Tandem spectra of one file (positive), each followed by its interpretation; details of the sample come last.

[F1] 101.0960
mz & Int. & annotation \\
60.045 & 0.23 &  \\
59.061 & 0.17 &  \\
59.049 & 0.06 & C3H7O+ (C3H6 lost) \\
57.070 & 1.00 & C4H9+ (C2H4O lost) \\
55.055 & 0.25 & C4H7+ (C2H6O lost) \\
53.003 & 0.08 &  \\
Interpretation: Ion C6H13O+, likely [M+H]+ of C6H12O; structure open. Class: Organooxygen compounds. tR 2600 s.
Structure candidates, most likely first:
- n-Butyl vinyl ether, C=COCCCC as [M+H]+ 0.16
- 2-Butoxyethanol, CCCCOCCO as [M+H-H2O]+ 0.04
- 1-ethenoxy-2-methylpropane, C=COCC(C)C as [M+H]+ 0.04
- 3-methylpentanal, CCC(C)CC=O as [M+H]+ 0.03
- 3,3-Dimethylbutyraldehyde, CC(C)(C)CC=O as [M+H]+ 0.03
- none of these 0.70

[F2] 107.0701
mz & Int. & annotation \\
107.070 & 0.06 & C4H11O3+ precursor \\
89.060 & 1.00 & C4H9O2+ (H2O lost) \\
63.044 & 0.14 & C2H7O2+ (C2H4O lost) \\
Interpretation: Composition C4H11O3+; not identified further. tR 2600 s.
Structure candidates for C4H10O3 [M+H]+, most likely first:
- Diethylene glycol, OCCOCCO 0.11
- 1,2,4-Butanetriol, OCCC(O)CO 0.06
- none of these 0.83

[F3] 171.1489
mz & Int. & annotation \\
171.149 & 1.00 & C9H19N2O+ precursor \\
112.095 & 0.15 &  \\
111.092 & 0.07 & C6H11N2+ (C3H8O lost) \\
89.071 & 0.79 & C3H9N2O+ (C6H10 lost) \\
83.085 & 0.15 & C6H11+ (C3H8N2O lost) \\
72.044 & 0.50 & C3H6NO+ (C6H13N lost) \\
70.065 & 0.03 &  \\
55.055 & 0.05 & C4H7+ \\
Interpretation: Ion C9H19N2O+, likely [M+H]+ of C9H18N2O; structure open. tR 2601 s.
Structure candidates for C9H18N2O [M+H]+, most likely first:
- 3-Cyclohexyl-1,1-dimethylurea, CN(C)C(=O)NC1CCCCC1 0.28
- none of these 0.72

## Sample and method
Source: Mus musculus
Mass spectrometer: Thermo Exactive Plus Orbitrap
Time: 9 h
Method: HILIC, positive mode
Material: bone marrow-derived macrophages
Genotype: wild type
Treatment: cystine starvation plus LPS
Sample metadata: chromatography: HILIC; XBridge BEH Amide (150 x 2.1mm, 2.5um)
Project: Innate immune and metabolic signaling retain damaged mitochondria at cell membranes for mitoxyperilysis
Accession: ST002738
